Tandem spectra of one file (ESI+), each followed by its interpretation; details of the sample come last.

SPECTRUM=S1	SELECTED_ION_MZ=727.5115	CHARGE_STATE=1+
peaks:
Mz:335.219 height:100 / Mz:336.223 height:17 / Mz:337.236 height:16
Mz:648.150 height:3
Unknown. Eluted at 4.9 min.

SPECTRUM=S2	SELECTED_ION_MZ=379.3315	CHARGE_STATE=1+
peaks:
Mz:69.070 height:4 label:C5H9+ / Mz:81.070 height:5 label:C6H9+ / Mz:93.070 height:5 label:C7H9+
Mz:95.086 height:6 label:C7H11+ / Mz:107.086 height:5 label:C8H11+ / Mz:109.101 height:3
Mz:121.102 height:6 / Mz:123.042 height:3 / Mz:125.096 height:3
Mz:149.133 height:4 label:C11H17+ / Mz:209.118 height:4 / Mz:317.295 height:4 label:C21H37N2+ loss of C2H6O2
Mz:331.311 height:10 label:C22H39N2+ loss of CH4O2 / Mz:338.108 height:11 / Mz:357.249 height:7
Mz:361.322 height:88 label:C23H41N2O+ loss of H2O / Mz:362.325 height:22 / Mz:379.332 height:100 label:precursor
Tentative composition C23H43N2O2+. Confidence 0.58. Eluted at 5.1 min.

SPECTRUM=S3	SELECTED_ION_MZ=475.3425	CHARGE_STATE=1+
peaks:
Mz:81.070 height:6 label:C6H9+ / Mz:88.076 height:7 / Mz:89.060 height:8
Mz:93.070 height:4 / Mz:95.086 height:6 label:C7H11+ / Mz:99.044 height:4
Mz:107.086 height:4 / Mz:109.101 height:6 label:C8H13+ / Mz:119.086 height:5 label:C9H11+
Mz:121.101 height:7 / Mz:123.117 height:4 / Mz:133.086 height:5
Mz:149.096 height:14 label:C10H13O+ / Mz:159.117 height:4 / Mz:165.091 height:100 label:C10H13O2+
Mz:166.094 height:10 / Mz:189.128 height:9 label:C13H17O+ / Mz:205.123 height:5 label:C13H17O2+
Composition C29H47O5+; not identified further. Likely class: Prenol lipids. Confidence 0.99. Eluted at 4.7 min.

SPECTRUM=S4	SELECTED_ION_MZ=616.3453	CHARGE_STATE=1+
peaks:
Mz:57.070 height:9 label:C4H9+ / Mz:71.086 height:8 label:C5H11+ / Mz:81.070 height:7 label:C6H9+
Mz:83.086 height:5 label:C6H11+ / Mz:85.101 height:5 label:C6H13+ / Mz:95.086 height:7 label:C7H11+
Mz:106.065 height:11 label:C7H8N+ / Mz:122.060 height:23 label:C7H8NO+ / Mz:140.071 height:18 label:C7H10NO2+
Mz:152.071 height:16 label:C8H10NO2+ / Mz:170.081 height:10 label:C8H12NO3+ / Mz:188.092 height:44 label:C8H14NO4+
Mz:206.103 height:6 label:C8H16NO5+ / Mz:220.037 height:12 label:C7H11NO5P+ / Mz:313.274 height:100 label:C19H37O3+
Mz:314.277 height:19 / Mz:514.294 height:6 label:C26H45NO7P+ loss of CH10O5 / Mz:532.305 height:5 label:C26H47NO8P+ loss of CH8O4
C27H55NO12P+; most likely C27H54NO12P as [M+H]+. No structure assigned. Likely class: Glycerophospholipids. Confidence 0.94. Eluted at 5.1 min.
Ranked candidates for C27H54NO12P [M+H]+: CCCCCCCCCCCCCCCC(=O)OCC(O)COP(=O)(O)OCCNCC1(O)OCC(O)C(O)C1O 24%; CCCCCCCCCCCCCCCC(=O)OC(CO)COP(=O)(O)OCCNCC1(O)OCC(O)C(O)C1O 9%; something else 67%

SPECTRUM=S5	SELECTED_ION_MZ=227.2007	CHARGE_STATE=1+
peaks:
Mz:55.055 height:20 label:C4H7+ loss of C10H20O2 / Mz:69.070 height:34 label:C5H9+ loss of C9H18O2 / Mz:81.070 height:45 label:C6H9+ loss of C8H18O2
Mz:83.086 height:53 label:C6H11+ loss of C8H16O2 / Mz:90.977 height:66 / Mz:95.086 height:90 label:C7H11+ loss of C7H16O2
Mz:107.086 height:20 label:C8H11+ loss of C6H16O2 / Mz:109.101 height:100 label:C8H13+ loss of C6H14O2 / Mz:121.101 height:29
Mz:123.081 height:25 label:C8H11O+ loss of C6H16O / Mz:123.117 height:21 label:C9H15+ loss of C5H12O2 / Mz:127.112 height:19 label:C8H15O+ loss of C6H12O
Mz:135.117 height:25 / Mz:149.060 height:21 / Mz:149.133 height:29 label:C11H17+ loss of C3H10O2
Mz:151.148 height:38 label:C11H19+ loss of C3H8O2 / Mz:175.148 height:46 label:C13H19+ loss of CH8O2 / Mz:191.180 height:22 label:C14H23+ loss of 2 H2O
C14H27O2+; most likely C14H26O2 as [M+H]+. No structure assigned. Confidence 0.95. Eluted at 4.8 min.

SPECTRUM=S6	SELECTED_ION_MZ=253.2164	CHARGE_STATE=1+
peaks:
Mz:55.055 height:27 label:C4H7+ loss of C12H22O2 / Mz:57.070 height:62 label:C4H9+ loss of C12H20O2 / Mz:67.055 height:31 label:C5H7+ loss of C11H22O2
Mz:69.070 height:53 label:C5H9+ loss of C11H20O2 / Mz:71.086 height:17 label:C5H11+ loss of C11H18O2 / Mz:81.070 height:56 label:C6H9+ loss of C10H20O2
Mz:83.086 height:39 label:C6H11+ loss of C10H18O2 / Mz:85.101 height:100 label:C6H13+ loss of C10H16O2 / Mz:87.044 height:37 label:C4H7O2+ loss of C12H22
Mz:95.086 height:64 label:C7H11+ loss of C9H18O2 / Mz:97.101 height:37 label:C7H13+ loss of C9H16O2 / Mz:107.086 height:25 label:C8H11+ loss of C8H18O2
Mz:109.101 height:34 label:C8H13+ loss of C8H16O2 / Mz:113.096 height:62 label:C7H13O+ loss of C9H16O / Mz:121.101 height:18
Mz:123.117 height:16 label:C9H15+ loss of C7H14O2 / Mz:135.117 height:17 label:C10H15+ loss of C6H14O2 / Mz:217.195 height:18 label:C16H25+ loss of 2 H2O
Composition C16H29O2+; not identified further. Likely class: Fatty Acyls. Confidence 1.00. Eluted at 5.5 min.

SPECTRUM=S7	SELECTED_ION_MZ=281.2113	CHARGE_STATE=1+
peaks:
Mz:55.055 height:51 label:C4H7+ / Mz:57.070 height:60 label:C4H9+ / Mz:67.055 height:52 label:C5H7+
Mz:69.070 height:100 label:C5H9+ / Mz:71.086 height:53 label:C5H11+ / Mz:81.070 height:81 label:C6H9+
Mz:83.086 height:75 label:C6H11+ loss of C11H18O3 / Mz:93.070 height:34 label:C7H9+ loss of C10H20O3 / Mz:95.086 height:84 label:C7H11+ loss of C10H18O3
Mz:97.101 height:84 label:C7H13+ loss of C10H16O3 / Mz:107.086 height:37 label:C8H11+ loss of C9H18O3 / Mz:109.101 height:58 label:C8H13+ loss of C9H16O3
Mz:111.117 height:36 label:C8H15+ loss of C9H14O3 / Mz:121.101 height:39 / Mz:133.101 height:37 label:C10H13+ loss of C7H16O3
Mz:238.253 height:67 / Mz:263.201 height:46 label:C17H27O2+ loss of H2O / Mz:281.212 height:48 label:precursor
Composition C17H29O3+; not identified further. Confidence 1.00. Eluted at 4.9 min.

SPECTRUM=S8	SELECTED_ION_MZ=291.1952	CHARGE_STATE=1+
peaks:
Mz:67.055 height:38 label:C5H7+ / Mz:71.086 height:47 label:C5H11+ / Mz:79.054 height:19 label:C6H7+
Mz:81.070 height:22 label:C6H9+ / Mz:93.070 height:25 label:C7H9+ loss of C11H18O3 / Mz:99.080 height:17 label:C6H11O+ loss of C12H16O2
Mz:107.086 height:35 label:C8H11+ loss of C10H16O3 / Mz:109.101 height:24 label:C8H13+ loss of C10H14O3 / Mz:125.096 height:18
Mz:135.117 height:24 label:C10H15+ loss of C8H12O3 / Mz:141.091 height:42 / Mz:151.112 height:20 label:C10H15O+ loss of C8H12O2
Mz:165.091 height:100 label:C10H13O2+ loss of C8H14O / Mz:177.128 height:22 label:C12H17O+ loss of C6H10O2 / Mz:193.123 height:97 label:C12H17O2+ loss of C6H10O
Mz:245.190 height:19 / Mz:275.201 height:21 / Mz:291.195 height:38 label:precursor
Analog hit: FA 18:3;O | [M+H-H2O]+ | delta +13.9793 | +O -H2. Ion formula C18H27O3+. The scaffold is a hypothesis. Eluted at 5.3 min.

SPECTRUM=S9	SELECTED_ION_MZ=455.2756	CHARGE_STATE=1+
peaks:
Mz:57.034 height:5 label:C3H5O+ / Mz:57.070 height:11 label:C4H9+ / Mz:62.060 height:4
Mz:69.070 height:6 label:C5H9+ / Mz:71.086 height:8 label:C5H11+ / Mz:83.086 height:9 label:C6H11+
Mz:85.101 height:5 label:C6H13+ / Mz:89.060 height:10 label:C4H9O2+ / Mz:95.086 height:5 label:C7H11+
Mz:97.101 height:7 label:C7H13+ / Mz:98.984 height:38 label:H4O4P+ / Mz:133.086 height:7 label:C6H13O3+
Mz:155.011 height:100 label:C3H8O5P+ / Mz:165.091 height:5 label:C10H13O2+ / Mz:173.021 height:13 label:C3H10O6P+
Mz:229.047 height:13 label:C6H14O7P+ / Mz:313.274 height:12 label:C19H37O3+ loss of C2H7O5P / Mz:314.277 height:6
C21H44O8P+; most likely C21H43O8P as [M+H]+. No structure assigned. Likely class: Glycerophospholipids. Confidence 0.95. Eluted at 5.3 min.

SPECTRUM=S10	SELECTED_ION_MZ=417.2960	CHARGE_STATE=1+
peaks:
Mz:60.045 height:13 label:C2H6NO+ / Mz:83.086 height:5 label:C6H11+ / Mz:88.039 height:4 label:C3H6NO2+
Mz:97.101 height:4 label:C7H13+ / Mz:106.050 height:53 label:C3H8NO3+ / Mz:116.034 height:12 label:C4H6NO3+
Mz:145.061 height:100 label:C5H9N2O3+ / Mz:146.064 height:6 / Mz:163.071 height:8 label:C5H11N2O4+
Mz:187.072 height:4 label:C7H11N2O4+ / Mz:237.221 height:21 label:C16H29O+ loss of C5H12N2O5 / Mz:266.248 height:11 label:C17H32NO+ loss of C4H9NO5
Mz:284.258 height:10 label:C17H34NO2+ loss of C4H7NO4 / Mz:312.253 height:26 label:C18H34NO3+ loss of C3H7NO3 / Mz:313.257 height:6
Mz:381.275 height:9 label:C21H37N2O4+ loss of 2 H2O / Mz:399.286 height:16 label:C21H39N2O5+ loss of H2O / Mz:400.289 height:4
C21H41N2O6+; most likely C21H40N2O6 as [M+H]+. No structure assigned. Likely class: Carboxylic acids and derivatives. Confidence 1.00. Eluted at 5.1 min.
Ranked candidates for C21H40N2O6 [M+H]+: CCCCCCCCCCCCCC(O)CC(=O)NCC(=O)NC(CO)C(=O)O (in silico) 15%; CC(C)CCCCCCCCCCC(O)CC(=O)NCC(=O)NC(CO)C(=O)O (in silico) 6%; something else 79%

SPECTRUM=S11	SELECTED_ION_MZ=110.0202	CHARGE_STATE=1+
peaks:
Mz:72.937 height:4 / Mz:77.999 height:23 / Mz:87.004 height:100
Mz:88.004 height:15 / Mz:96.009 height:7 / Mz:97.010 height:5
No confident match or formula. Eluted at 5.1 min.

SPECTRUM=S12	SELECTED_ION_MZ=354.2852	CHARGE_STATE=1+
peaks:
Mz:59.050 height:18 label:C3H7O+ / Mz:87.044 height:8 label:C4H7O2+ / Mz:103.075 height:100 label:C5H11O2+
Mz:104.079 height:6 / Mz:107.086 height:3 / Mz:119.070 height:3
Mz:335.306 height:5 / Mz:337.253 height:6
C17H40NO6+; most likely C17H36O6 as [M+NH4]+. No structure assigned. Likely class: Organooxygen compounds. Confidence 0.91. Eluted at 4.9 min.
Ranked candidates for C17H36O6 [M+NH4]+: CCCCOCCOCCOCOCCOCCOCCCC 42%; something else 58%

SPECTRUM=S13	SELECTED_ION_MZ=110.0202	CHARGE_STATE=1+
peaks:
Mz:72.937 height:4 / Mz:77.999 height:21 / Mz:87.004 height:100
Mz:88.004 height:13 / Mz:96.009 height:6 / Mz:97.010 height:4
No annotation. Eluted at 5.3 min.

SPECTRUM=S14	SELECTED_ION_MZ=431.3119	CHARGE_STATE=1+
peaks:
Mz:60.045 height:15 label:C2H6NO+ / Mz:69.070 height:4 label:C5H9+ / Mz:81.070 height:6 label:C6H9+
Mz:83.086 height:5 label:C6H11+ / Mz:88.039 height:5 label:C3H6NO2+ / Mz:95.086 height:5 label:C7H11+
Mz:97.101 height:6 label:C7H13+ / Mz:106.050 height:58 label:C3H8NO3+ / Mz:116.034 height:15 label:C4H6NO3+
Mz:145.061 height:100 label:C5H9N2O3+ / Mz:146.064 height:5 / Mz:163.071 height:9 label:C5H11N2O4+
Mz:280.264 height:16 label:C18H34NO+ loss of C4H9NO5 / Mz:298.274 height:23 label:C18H36NO2+ loss of C4H7NO4 / Mz:326.269 height:27 label:C19H36NO3+ loss of C3H7NO3
Mz:327.273 height:7 / Mz:395.291 height:8 label:C22H39N2O4+ loss of 2 H2O / Mz:413.301 height:16 label:C22H41N2O5+ loss of H2O
C22H43N2O6+; most likely C22H42N2O6 as [M+H]+. No structure assigned. Likely class: Carboxylic acids and derivatives. Confidence 0.98. Eluted at 5.4 min.
Ranked candidates for C22H42N2O6 [M+H]+: N-3-hydroxy-13-methyl-hexadecanoyl glycyl-serine, CC(C)CCCCCCCCCCCC(O)CC(=O)NCC(=O)NC(CO)C(=O)O 30%; CCCCCCCCCCCCCCC(O)CC(=O)NCC(=O)NC(CO)C(=O)O (in silico) 3%; CCCC(C)CCCCCCCCCC(O)CC(=O)NCC(=O)NC(CO)C(=O)O 3%; something else 64%

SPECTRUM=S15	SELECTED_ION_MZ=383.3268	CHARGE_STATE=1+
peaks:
Mz:59.050 height:5 label:C3H7O+ / Mz:84.081 height:5 label:C5H10N+ / Mz:86.096 height:7 label:C5H12N+
Mz:95.086 height:6 label:C7H11+ / Mz:107.086 height:3 label:C8H11+ / Mz:109.101 height:4 label:C8H13+
Mz:119.086 height:3 label:C9H11+ / Mz:121.101 height:4 / Mz:149.060 height:5 label:C9H9O2+
Mz:157.122 height:3 label:C9H17O2+ / Mz:291.279 height:3 label:C19H35N2+ loss of C3H8O3 / Mz:305.295 height:13 label:C20H37N2+ loss of C2H6O3
Mz:306.298 height:3 / Mz:335.306 height:5 label:C21H39N2O+ loss of CH4O2 / Mz:347.306 height:7 label:C22H39N2O+ loss of 2 H2O
Mz:365.317 height:16 label:C22H41N2O2+ loss of H2O / Mz:366.319 height:5 / Mz:383.327 height:100 label:precursor
Composition C22H43N2O3+; not identified further. Confidence 0.94. Eluted at 4.8 min.

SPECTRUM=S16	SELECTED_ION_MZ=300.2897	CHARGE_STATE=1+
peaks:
Mz:57.070 height:22 label:C4H9+ / Mz:69.070 height:31 label:C5H9+ / Mz:71.086 height:15 label:C5H11+
Mz:81.070 height:22 label:C6H9+ / Mz:83.086 height:37 label:C6H11+ / Mz:89.060 height:15
Mz:95.086 height:26 label:C7H11+ / Mz:97.101 height:36 label:C7H13+ / Mz:109.101 height:14 label:C8H13+ loss of C10H25NO2
Mz:111.117 height:15 label:C8H15+ loss of C10H23NO2 / Mz:114.092 height:14 label:C6H12NO+ loss of C12H26O / Mz:121.101 height:15
Mz:135.117 height:21 label:C10H15+ loss of C8H23NO2 / Mz:149.133 height:17 label:C11H17+ loss of C7H21NO2 / Mz:247.242 height:27 label:C18H31+ loss of 2 H2O + NH3
Mz:265.253 height:26 label:C18H33O+ loss of H2O + NH3 / Mz:282.279 height:100 label:C18H36NO+ loss of H2O / Mz:283.283 height:20
Composition C18H38NO2+; not identified further. Likely class: Fatty Acyls. Confidence 1.00. Eluted at 5.4 min.

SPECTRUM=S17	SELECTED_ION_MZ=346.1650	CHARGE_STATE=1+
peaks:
Mz:105.034 height:3 / Mz:119.049 height:30 label:C8H7O+ / Mz:149.060 height:75 label:C9H9O2+ loss of C10H15NO3
Mz:150.063 height:6 / Mz:163.075 height:100 label:C10H11O2+ loss of C9H13NO3 / Mz:164.079 height:11
Composition C19H24NO5+; not identified further. Likely class: Benzene and substituted derivatives. Confidence 1.00. Eluted at 5.3 min.

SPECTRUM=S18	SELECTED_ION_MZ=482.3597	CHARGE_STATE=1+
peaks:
Mz:60.081 height:4 label:C3H10N+ / Mz:86.097 height:12 label:C5H12N+ / Mz:89.060 height:4
Mz:104.107 height:100 label:C5H14NO+ / Mz:105.110 height:8 / Mz:125.000 height:7 label:C2H6O4P+
Mz:184.074 height:15 label:C5H15NO4P+ / Mz:482.361 height:5 label:precursor
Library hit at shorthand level: LPC O-16:0 | C24H52NO6P | [M+H]+. Compound class: ether lysophosphatidylcholine. Eluted at 5.4 min.

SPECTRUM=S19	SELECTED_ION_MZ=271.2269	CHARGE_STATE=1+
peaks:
Mz:57.070 height:28 label:C4H9+ / Mz:67.055 height:17 label:C5H7+ / Mz:69.070 height:43 label:C5H9+
Mz:81.070 height:36 label:C6H9+ loss of C10H22O3 / Mz:83.086 height:36 label:C6H11+ loss of C10H20O3 / Mz:85.101 height:100 label:C6H13+ loss of C10H18O3
Mz:95.086 height:46 label:C7H11+ loss of C9H20O3 / Mz:97.101 height:45 label:C7H13+ loss of C9H18O3 / Mz:107.086 height:25 label:C8H11+ loss of C8H20O3
Mz:109.101 height:32 label:C8H13+ loss of C8H18O3 / Mz:111.117 height:22 label:C8H15+ loss of C8H16O3 / Mz:113.096 height:78 label:C7H13O+ loss of C9H18O2
Mz:123.117 height:17 label:C9H15+ loss of C7H16O3 / Mz:133.102 height:22 label:C10H13+ loss of C6H18O3 / Mz:147.117 height:16 label:C11H15+ loss of C5H16O3
Mz:217.195 height:35 label:C16H25+ loss of 3 H2O / Mz:235.206 height:16 label:C16H27O+ loss of 2 H2O / Mz:271.227 height:42 label:precursor
C16H31O3+; most likely C16H30O3 as [M+H]+. No structure assigned. Confidence 0.88. Eluted at 5.5 min.

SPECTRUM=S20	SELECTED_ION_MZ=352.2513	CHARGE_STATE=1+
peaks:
Mz:67.055 height:12 label:C5H7+ / Mz:69.070 height:12 label:C5H9+ / Mz:71.086 height:8 label:C5H11+
Mz:81.070 height:25 label:C6H9+ / Mz:83.086 height:6 label:C6H11+ / Mz:95.086 height:24 label:C7H11+
Mz:97.101 height:9 label:C7H13+ / Mz:105.996 height:7 label:C2H4NO2S+ / Mz:109.101 height:17 label:C8H13+
Mz:121.102 height:6 / Mz:123.081 height:6 label:C8H11O+ / Mz:123.117 height:11 label:C9H15+
Mz:124.007 height:80 label:C2H6NO3S+ / Mz:252.269 height:13 label:C17H34N+ loss of H4O4S / Mz:317.247 height:14
Mz:334.241 height:100 label:C17H36NO3S+ loss of H2O / Mz:335.244 height:17 / Mz:352.251 height:30 label:precursor
C17H38NO4S+; most likely C17H37NO4S as [M+H]+. No structure assigned. Likely class: Organic sulfonic acids and derivatives. Confidence 0.94. Eluted at 4.9 min.
Ranked candidates for C17H37NO4S [M+H]+: Capnine, CC(C)CCCCCCCCCCCC(O)C(N)CS(=O)(=O)O 30%; CCCCCCCCCCCCCCC(O)C(N)CS(=O)(=O)O (in silico) 8%; something else 62%

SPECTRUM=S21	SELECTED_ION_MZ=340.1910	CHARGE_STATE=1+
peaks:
Mz:69.070 height:12 label:C5H9+ / Mz:76.040 height:9 label:C2H6NO2+ / Mz:81.070 height:7 label:C6H9+
Mz:84.081 height:10 label:C5H10N+ / Mz:86.096 height:15 label:C5H12N+ / Mz:95.085 height:9 label:C7H11+
Mz:109.101 height:8 label:C8H13+ / Mz:112.076 height:78 label:C6H10NO+ / Mz:131.049 height:36 label:C9H7O+
Mz:138.092 height:9 label:C8H12NO+ / Mz:161.060 height:28 label:C10H9O2+ loss of C11H17NO / Mz:179.131 height:46 label:C11H17NO+•
Mz:180.134 height:7 / Mz:227.107 height:8 label:C15H15O2+ loss of C6H11NO / Mz:251.070 height:20
Mz:279.103 height:8 / Mz:323.197 height:8 / Mz:340.191 height:100 label:precursor
Composition C21H26NO3+; not identified further. Likely class: Benzodioxoles. Confidence 0.99. Eluted at 5.4 min.

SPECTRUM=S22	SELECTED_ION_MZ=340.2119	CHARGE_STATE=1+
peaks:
Mz:57.070 height:56 label:C4H9+ / Mz:67.055 height:14 label:C5H7+ / Mz:85.065 height:62 label:C5H9O+
Mz:93.070 height:23 label:C7H9+ / Mz:107.086 height:17 label:C8H11+ / Mz:109.101 height:16 label:C8H13+
Mz:153.091 height:25 label:C9H13O2+ loss of C9H17NO3 / Mz:179.071 height:16 label:C10H11O3+ loss of C8H19NO2 / Mz:195.102 height:12 label:C11H15O3+ loss of C7H15NO2
Mz:219.138 height:13 label:C14H19O2+ loss of C4H11NO3 / Mz:221.117 height:100 label:C13H17O3+ loss of C5H13NO2 / Mz:222.121 height:16
Mz:259.169 height:37 label:C17H23O2+ loss of CH7NO3 / Mz:287.164 height:75 label:C18H23O3+ loss of 2 H2O + NH3 / Mz:288.167 height:17
Mz:305.175 height:65 label:C18H25O4+ loss of H2O + NH3 / Mz:306.179 height:20 / Mz:323.185 height:48 label:C18H27O5+ loss of NH3
C18H30NO5+; most likely C18H26O5 as [M+NH4]+. No structure assigned. Confidence 0.97. Eluted at 4.8 min.

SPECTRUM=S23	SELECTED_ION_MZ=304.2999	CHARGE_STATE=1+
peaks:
Mz:58.066 height:20 label:C3H8N+ / Mz:90.977 height:2 / Mz:91.054 height:55 label:C7H7+
Mz:92.058 height:4 / Mz:212.238 height:29 label:C14H30N+ loss of C7H8 / Mz:213.241 height:4
Mz:304.300 height:100 label:precursor
Composition C21H38N+; not identified further. Likely class: Benzene and substituted derivatives. Confidence 1.00. Eluted at 5.1 min.

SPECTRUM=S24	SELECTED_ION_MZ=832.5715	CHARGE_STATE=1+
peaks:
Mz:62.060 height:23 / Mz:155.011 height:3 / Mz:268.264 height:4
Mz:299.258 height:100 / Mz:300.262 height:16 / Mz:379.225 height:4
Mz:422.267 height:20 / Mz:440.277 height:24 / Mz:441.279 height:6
No annotation. Eluted at 4.9 min.

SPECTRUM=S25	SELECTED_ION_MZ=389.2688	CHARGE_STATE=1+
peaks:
Mz:107.086 height:10 label:C8H11+ / Mz:145.101 height:46 label:C11H13+ / Mz:147.117 height:76 label:C11H15+
Mz:159.117 height:10 label:C12H15+ / Mz:161.133 height:12 label:C12H17+ / Mz:199.149 height:14 label:C15H19+ loss of C9H18O4
Mz:213.164 height:14 label:C16H21+ loss of C8H16O4 / Mz:307.242 height:14 label:C23H31+ loss of CH6O4 / Mz:309.258 height:46 label:C23H33+ loss of CH4O4
Mz:325.253 height:100 label:C23H33O+ loss of CH2O2 + H2O / Mz:326.256 height:28 / Mz:335.237 height:13 label:C24H31O+ loss of 3 H2O
Mz:337.253 height:11 / Mz:353.248 height:25 label:C24H33O2+ loss of 2 H2O / Mz:355.263 height:28
Mz:371.258 height:54 label:C24H35O3+ loss of H2O / Mz:372.262 height:15 / Mz:373.274 height:12
Composition C24H37O4+; not identified further. Likely class: Steroids and steroid derivatives. Confidence 1.00. Eluted at 4.7 min.

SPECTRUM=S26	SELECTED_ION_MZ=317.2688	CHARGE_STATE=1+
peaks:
Mz:55.055 height:34 label:C4H7+ / Mz:57.070 height:39 label:C4H9+ / Mz:67.055 height:27 label:C5H7+
Mz:69.070 height:90 label:C5H9+ / Mz:71.086 height:27 label:C5H11+ / Mz:81.070 height:51 label:C6H9+
Mz:83.086 height:83 label:C6H11+ / Mz:95.086 height:58 label:C7H11+ / Mz:97.101 height:100 label:C7H13+
Mz:109.101 height:40 label:C8H13+ / Mz:111.117 height:43 label:C8H15+ / Mz:121.101 height:24
Mz:133.102 height:31 label:C10H13+ loss of C8H24O4 / Mz:147.117 height:31 label:C11H15+ loss of C7H22O4 / Mz:245.226 height:50 label:C18H29+ loss of H8O4
Mz:263.237 height:39 label:C18H31O+ loss of 3 H2O / Mz:281.211 height:53 / Mz:282.215 height:26
C18H37O4+; most likely C18H36O4 as [M+H]+. No structure assigned. Likely class: Fatty Acyls. Confidence 0.95. Eluted at 4.9 min.

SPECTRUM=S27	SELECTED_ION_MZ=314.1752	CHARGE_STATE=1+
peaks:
Mz:67.055 height:15 label:C5H7+ / Mz:69.070 height:13 label:C5H9+ / Mz:71.086 height:14 label:C5H11+
Mz:81.070 height:18 label:C6H9+ / Mz:86.097 height:17 label:C5H12N+ / Mz:95.086 height:18 label:C7H11+
Mz:105.034 height:16 label:C7H5O+ / Mz:109.101 height:16 label:C8H13+ / Mz:112.076 height:28 label:C6H10NO+
Mz:131.049 height:32 label:C9H7O+ loss of C10H17NO2 / Mz:141.128 height:21 label:C9H17O+ loss of C10H7NO2 / Mz:149.060 height:100 label:C9H9O2+ loss of C10H15NO
Mz:161.060 height:18 label:C10H9O2+ loss of C9H15NO / Mz:228.074 height:26 / Mz:277.216 height:22
Mz:279.232 height:13 / Mz:295.227 height:42 / Mz:314.176 height:23 label:precursor
Composition C19H24NO3+; not identified further. Confidence 0.98. Eluted at 5.0 min.

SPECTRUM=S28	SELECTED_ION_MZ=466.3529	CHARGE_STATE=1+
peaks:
Mz:81.070 height:11 label:C6H9+ / Mz:95.086 height:10 label:C7H11+ / Mz:97.101 height:11 label:C7H13+
Mz:109.101 height:14 label:C8H13+ / Mz:143.086 height:17 label:C11H11+ / Mz:145.102 height:26 label:C11H13+
Mz:169.101 height:14 label:C13H13+ / Mz:171.117 height:10 label:C13H15+ / Mz:251.179 height:18 label:C19H23+
Mz:287.201 height:23 / Mz:295.206 height:15 / Mz:313.216 height:31
Mz:377.284 height:26 label:C27H37O+ loss of H11NO4 / Mz:395.295 height:100 label:C27H39O2+ loss of H9NO3 / Mz:396.298 height:30
Mz:413.305 height:51 label:C27H41O3+ loss of 2 H2O + NH3 / Mz:414.309 height:20 / Mz:431.316 height:16 label:C27H43O4+ loss of H2O + NH3
C27H48NO5+; most likely C27H44O5 as [M+NH4]+. No structure assigned. Likely class: Steroids and steroid derivatives. Confidence 0.98. Eluted at 4.7 min.
Ranked candidates for C27H44O5 [M+NH4]+: 3alpha,12alpha-Dihydroxy-7-oxo-5beta-cholestan-26-oic acid, CC(CCCC(C)C1CCC2C3C(=O)CC4CC(O)CCC4(C)C3CC(O)C12C)C(=O)O 15%; CC1(C)CCC(C(C)(O)C2CCC3(O)C4=CCC5CC(O)C(O)CC5(C)C4CCC23C)O1 4%; something else 81%

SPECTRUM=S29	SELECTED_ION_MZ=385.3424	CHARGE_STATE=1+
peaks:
Mz:84.081 height:100 label:C5H10N+ / Mz:85.084 height:6 / Mz:130.087 height:10 label:C6H12NO2+
Mz:147.113 height:5 label:C6H15N2O2+ / Mz:322.311 height:6 label:C21H40NO+ loss of CH5NO2 / Mz:385.343 height:14 label:precursor
C22H45N2O3+; most likely C22H44N2O3 as [M+H]+. No structure assigned. Likely class: Carboxylic acids and derivatives. Confidence 0.99. Eluted at 5.1 min.
Ranked candidates for C22H44N2O3 [M+H]+: 2-amino-6-(hexadecanoylamino)hexanoic acid, CCCCCCCCCCCCCCCC(=O)NCCCCC(N)C(=O)O 18%; Lys-C16:0, CCCCCCCCCCCCCCCC(=O)NC(CCCCN)C(=O)O 12%; something else 70%

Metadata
Sample origin: Homo sapiens
Mass spectrometer: Q Exactive
Study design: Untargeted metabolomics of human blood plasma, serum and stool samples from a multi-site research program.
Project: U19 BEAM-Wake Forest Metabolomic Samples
Tags: Serum, Plasma, Fecal
Repository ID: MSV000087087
